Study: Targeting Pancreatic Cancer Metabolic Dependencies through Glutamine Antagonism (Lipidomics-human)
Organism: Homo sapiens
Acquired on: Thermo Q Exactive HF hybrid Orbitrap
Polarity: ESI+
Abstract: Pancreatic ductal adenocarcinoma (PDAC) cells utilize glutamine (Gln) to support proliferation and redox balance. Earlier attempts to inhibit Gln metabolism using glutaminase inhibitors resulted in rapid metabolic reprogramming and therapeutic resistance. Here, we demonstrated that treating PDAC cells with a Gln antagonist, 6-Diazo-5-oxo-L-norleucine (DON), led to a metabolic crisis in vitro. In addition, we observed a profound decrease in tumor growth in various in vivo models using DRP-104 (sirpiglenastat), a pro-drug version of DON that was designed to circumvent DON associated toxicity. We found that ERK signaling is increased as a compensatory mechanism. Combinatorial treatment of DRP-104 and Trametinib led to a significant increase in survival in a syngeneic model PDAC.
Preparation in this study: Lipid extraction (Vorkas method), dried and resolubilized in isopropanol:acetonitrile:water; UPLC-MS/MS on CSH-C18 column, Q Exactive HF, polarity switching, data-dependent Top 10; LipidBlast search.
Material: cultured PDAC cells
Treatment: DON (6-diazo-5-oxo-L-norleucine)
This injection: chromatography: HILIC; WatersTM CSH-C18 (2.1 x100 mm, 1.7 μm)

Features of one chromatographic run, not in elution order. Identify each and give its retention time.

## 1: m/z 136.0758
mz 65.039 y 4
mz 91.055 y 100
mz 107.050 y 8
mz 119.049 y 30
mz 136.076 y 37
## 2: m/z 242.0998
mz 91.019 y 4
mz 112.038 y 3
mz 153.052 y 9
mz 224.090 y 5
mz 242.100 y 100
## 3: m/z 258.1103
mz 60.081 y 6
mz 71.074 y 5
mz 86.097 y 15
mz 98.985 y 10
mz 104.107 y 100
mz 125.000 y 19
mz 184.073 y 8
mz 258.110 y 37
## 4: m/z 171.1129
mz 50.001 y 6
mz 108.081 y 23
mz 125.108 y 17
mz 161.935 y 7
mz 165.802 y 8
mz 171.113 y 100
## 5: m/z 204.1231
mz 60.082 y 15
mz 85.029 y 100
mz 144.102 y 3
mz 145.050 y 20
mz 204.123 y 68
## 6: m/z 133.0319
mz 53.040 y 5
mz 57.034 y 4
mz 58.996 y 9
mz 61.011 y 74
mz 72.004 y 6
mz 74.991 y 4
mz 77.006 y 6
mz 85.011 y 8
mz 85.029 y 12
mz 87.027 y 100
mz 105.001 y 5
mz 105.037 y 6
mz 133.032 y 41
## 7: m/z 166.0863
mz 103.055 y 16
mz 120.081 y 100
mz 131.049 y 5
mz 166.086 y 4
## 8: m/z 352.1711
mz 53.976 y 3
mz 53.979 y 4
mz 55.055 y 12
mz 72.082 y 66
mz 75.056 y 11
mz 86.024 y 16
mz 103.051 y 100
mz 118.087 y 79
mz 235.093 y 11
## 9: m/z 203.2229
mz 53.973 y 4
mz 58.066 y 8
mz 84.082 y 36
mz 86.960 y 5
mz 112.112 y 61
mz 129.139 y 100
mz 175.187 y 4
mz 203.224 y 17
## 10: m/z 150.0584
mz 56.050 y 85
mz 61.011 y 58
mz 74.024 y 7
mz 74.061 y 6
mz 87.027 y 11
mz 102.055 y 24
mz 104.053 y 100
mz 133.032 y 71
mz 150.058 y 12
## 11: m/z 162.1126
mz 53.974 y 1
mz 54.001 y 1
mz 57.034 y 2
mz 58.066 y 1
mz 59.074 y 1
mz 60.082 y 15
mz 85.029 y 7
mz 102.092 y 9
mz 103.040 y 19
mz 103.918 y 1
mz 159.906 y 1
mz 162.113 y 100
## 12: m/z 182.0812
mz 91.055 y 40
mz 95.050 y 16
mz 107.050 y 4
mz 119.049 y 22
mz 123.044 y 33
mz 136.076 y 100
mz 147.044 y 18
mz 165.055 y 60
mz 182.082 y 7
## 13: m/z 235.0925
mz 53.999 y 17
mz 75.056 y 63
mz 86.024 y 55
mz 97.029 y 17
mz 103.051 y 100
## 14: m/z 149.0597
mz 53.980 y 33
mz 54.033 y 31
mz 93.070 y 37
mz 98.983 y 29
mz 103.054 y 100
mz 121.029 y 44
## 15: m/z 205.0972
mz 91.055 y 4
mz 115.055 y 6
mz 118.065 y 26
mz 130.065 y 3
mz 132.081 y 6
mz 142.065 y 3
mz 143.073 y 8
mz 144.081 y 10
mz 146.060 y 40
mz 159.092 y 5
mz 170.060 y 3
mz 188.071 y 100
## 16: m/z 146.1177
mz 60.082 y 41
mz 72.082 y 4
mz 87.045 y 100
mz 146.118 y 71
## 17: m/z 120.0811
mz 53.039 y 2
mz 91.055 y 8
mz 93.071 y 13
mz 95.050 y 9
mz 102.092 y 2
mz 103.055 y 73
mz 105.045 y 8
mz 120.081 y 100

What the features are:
1 (136.0758): Ion formula C8H10NO+; adduct and structure open. May be an in-source fragment. It comes off at 9.4 min.
Assigned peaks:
- 136.076 = C8H10NO+ (precursor)
- 119.049 = C8H7O+ (loss of NH3)
- 107.050 = C7H7O+ (loss of CH3N)
- 91.055 = C7H7+ (loss of CH3NO)
2 (242.0998): pantothenic acid, CC(C)(CO)C(O)C(=O)NCCC(=O)O or a close isomer (C9H17NO5, [M+Na]+). Likely class: Organooxygen compounds. It comes off at 6.0 min.
Possible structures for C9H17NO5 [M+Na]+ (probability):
- pantothenic acid, CC(C)(CO)C(O)C(=O)NCCC(=O)O: 46%
- none of these: 54%
Assigned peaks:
- 242.100 = C9H17NNaO5+ (precursor)
- 224.090 = C9H15NNaO4+ (loss of H2O)
- 153.052 = C6H10NaO3+ (loss of C3H7NO2)
- 112.038 = C3H7NNaO2+ (loss of C6H10O3)
3 (258.1103): [M+H]+, C8H20NO6P, C[N+](C)(C)CCOP(=O)([O-])OCC(O)CO, Glycero-3-phosphocholine [level 2]. It comes off at 10.6 min.
Assigned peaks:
- 258.110 = C8H21NO6P+ (precursor)
- 184.073 = C5H15NO4P+ (loss of C3H6O2)
- 125.000 = C2H6O4P+ (loss of C6H15NO2)
- 104.107 = C5H14NO+ (loss of C3H7O5P)
- 98.985 = H4O4P+ (loss of C8H17NO2)
- 86.097 = C5H12N+ (loss of C3H9O6P)
- 60.081 = C3H10N+ (loss of C5H11O6P)
4 (171.1129): Ion formula C8H15N2O2+; adduct and structure open. Estimated probability 0.99. It comes off at 8.0 min.
Possible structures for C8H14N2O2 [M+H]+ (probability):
- 2-amino-7-cyanoheptanoic acid, N#CCCCCCC(N)C(=O)O: 11%
- none of these: 89%
Assigned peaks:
- 171.113 = C8H15N2O2+ (precursor)
- 125.108 = C7H13N2+ (loss of CH2O2)
- 108.081 = C7H10N+ (loss of CH5NO2)
5 (204.1231): [M+H]+, C9H17NO4, [O-]C(=O)CC(C[N+](C)(C)C)OC(C)=O, Acetylcarnitine [level 2] In shorthand, CAR 2:0. Belongs to Lipids and lipid-like molecules > Fatty Acyls. It comes off at 7.4 min.
Assigned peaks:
- 204.123 = C9H18NO4+ (precursor)
- 145.050 = C6H9O4+ (loss of C3H9N)
- 144.102 = C7H14NO2+ (loss of C2H4O2)
- 85.029 = C4H5O2+ acylcarnitine marker
- 60.082 = C3H10N+ protonated trimethylamine
6 (133.0319): Ion formula C5H9O2S+; adduct and structure open. Likely class: Lactones. It comes off at 8.1 min.
Assigned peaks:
- 133.032 = C5H9O2S+ (precursor)
- 105.037 = C4H9OS+ (loss of CO)
- 105.001 = C3H5O2S+ (loss of C2H4)
- 87.027 = C4H7S+ (loss of CH2O2)
- 85.029 = C4H5O2+ (loss of CH4S)
- 85.011 = C4H5S+ (loss of CH4O2)
- 77.006 = C2H5OS+ (loss of C3H4O)
- 61.011 = C2H5S+ (loss of C3H4O2)
- 58.996 = C2H3S+ (loss of C3H6O2)
- 57.034 = C3H5O+ (loss of C2H4OS)
- 53.040 = C4H5+ (loss of CH4O2S)
7 (166.0863): Level 2: Phenylalanine | C9H11NO2 | [M+H]+ | NC(Cc1ccccc1)C(=O)O. It comes off at 6.6 min.
Assigned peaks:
- 166.086 = C9H12NO2+ (precursor)
- 131.049 = C9H7O+ (loss of H2O + NH3)
- 120.081 = C8H10N+ (loss of CH2O2)
- 103.055 = C8H7+ (loss of CH5NO2)
8 (352.1711): Formula only (level 4): C13H25N3O8, [M+H]+. It comes off at 8.8 min.
Assigned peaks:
- 235.093 = C8H15N2O6+ (loss of C5H11NO2)
- 118.087 = C5H12NO2+
- 103.051 = C3H7N2O2+
- 86.024 = C3H4NO2+
- 75.056 = C2H7N2O+
- 72.082 = C4H10N+
- 55.055 = C4H7+
9 (203.2229): Spermine, NCCCNCCCCNCCCN; C10H26N4, [M+H]+. No standard was run. Likely class: Organonitrogen compounds. Estimated probability 0.92. It comes off at 7.0 min.
Possible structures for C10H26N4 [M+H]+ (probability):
- Spermine, NCCCNCCCCNCCCN: 92%
- none of these: 8%
Assigned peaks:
- 203.224 = C10H27N4+ (precursor)
- 129.139 = C7H17N2+ (piece *CCCCNCCCN)
- 84.082 = C5H10N+ (loss of C5H17N3)
- 58.066 = C3H8N+ (loss of C7H19N3)
10 (150.0584): Putatively Methionine (C5H11NO2S, [M+H]+): S(C)CCC(N)C(=O)O. It comes off at 8.0 min.
Assigned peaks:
- 150.058 = C5H12NO2S+ (precursor)
- 133.032 = C5H9O2S+ (loss of NH3)
- 104.053 = C4H10NS+ (loss of CH2O2)
- 102.055 = C4H8NO2+ (loss of CH4S)
- 87.027 = C4H7S+ (loss of CH5NO2)
- 74.061 = C3H8NO+ (loss of C2H4OS)
- 74.024 = C2H4NO2+ (loss of C3H8S)
- 61.011 = C2H5S+ (loss of C3H7NO2)
- 56.050 = C3H6N+ (loss of C2H6O2S)
11 (162.1126): Ion formula C7H16NO3+; adduct and structure open. It comes off at 9.6 min.
Assigned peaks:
- 162.113 = C7H16NO3+ (precursor)
- 103.040 = C4H7O3+ (loss of C3H9N)
- 102.092 = C5H12NO+ (loss of C2H4O2)
- 85.029 = C4H5O2+ (loss of C3H11NO)
- 60.082 = C3H10N+ (loss of C4H6O3)
- 58.066 = C3H8N+ (loss of C4H8O3)
- 57.034 = C3H5O+ (loss of C4H11NO2)
12 (182.0812): Putatively Tyrosine (C9H11NO3, [M+H]+): OC(=O)C(N)Cc1ccc(O)cc1. Belongs to Organic acids and derivatives > Carboxylic acids and derivatives. It comes off at 9.4 min.
Assigned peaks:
- 182.082 = C9H12NO3+ (precursor)
- 165.055 = C9H9O3+ (loss of NH3)
- 147.044 = C9H7O2+ (loss of H2O + NH3)
- 136.076 = C8H10NO+ (loss of CH2O2)
- 123.044 = C7H7O2+ (loss of C2H5NO)
- 119.049 = C8H7O+ (loss of CH5NO2)
- 107.050 = C7H7O+ (loss of C2H5NO2)
- 95.050 = C6H7O+ (loss of C3H5NO2)
- 91.055 = C7H7+ (loss of C2H5NO3)
13 (235.0925): Ion formula C8H15N2O6+; adduct and structure open. Estimated probability 0.94. It comes off at 8.7 min.
Assigned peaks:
- 103.051 = C3H7N2O2+ (loss of C5H8O4)
- 97.029 = C5H5O2+ (loss of C3H10N2O4)
- 86.024 = C3H4NO2+ (loss of C5H11NO4)
- 75.056 = C2H7N2O+ (loss of C6H8O5)
14 (149.0597): Ion formula C9H9O2+; adduct and structure open. Estimated probability 0.96. It comes off at 6.8 min.
Possible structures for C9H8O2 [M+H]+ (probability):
- 3,4-dihydroisocoumarin, O=C1OCCc2ccccc21: 11%
- 1,4a,5,5a-tetrahydrocyclopropa[f][2]benzofuran-3-one, O=C1OCC2=CC3CC3C=C12: 6%
- 3,3a-dihydrocyclohepta[b]furan-2-one, O=C1CC2C=CC=CC=C2O1: 4%
- none of these: 79%
Assigned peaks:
- 121.029 = C7H5O2+ (loss of C2H4)
- 103.054 = C8H7+ (loss of CH2O2)
- 93.070 = C7H9+ (loss of C2O2)
15 (205.0972): [M+H]+ of Tryptophan (C11H12N2O2); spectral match. NC(Cc1c[nH]c2ccccc12)C(=O)O. (Organoheterocyclic compounds > Indoles and derivatives). It comes off at 8.1 min.
Assigned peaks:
- 188.071 = C11H10NO2+ (loss of NH3)
- 170.060 = C11H8NO+ (loss of H2O + NH3)
- 159.092 = C10H11N2+ tryptophan immonium
- 146.060 = C9H8NO+ (loss of C2H5NO)
- 144.081 = C10H10N+ (loss of CH3NO2)
- 142.065 = C10H8N+ (loss of CH5NO2)
- 132.081 = C9H10N+ (piece *Cc1c[nH]c2ccccc12)
- 130.065 = C9H8N+ indolylmethyl (quinolinium)
- 118.065 = C8H8N+ (piece *c1c[nH]c2ccccc12)
- 115.055 = C9H7+ (loss of C2H6N2O2)
- 91.055 = C7H7+ (loss of C4H6N2O2)
16 (146.1177): Ion formula C7H16NO2+; adduct and structure open. Estimated probability 1.00. It comes off at 9.7 min.
Assigned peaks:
- 146.118 = C7H16NO2+ (precursor)
- 87.045 = C4H7O2+ (loss of C3H9N)
- 60.082 = C3H10N+ (loss of C4H6O2)
17 (120.0811): Ion formula C8H10N+; adduct and structure open. It comes off at 6.6 min.
Assigned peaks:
- 120.081 = C8H10N+ (precursor)
- 103.055 = C8H7+ (loss of NH3)
- 93.071 = C7H9+ (loss of HCN)
- 91.055 = C7H7+ (loss of CH3N)
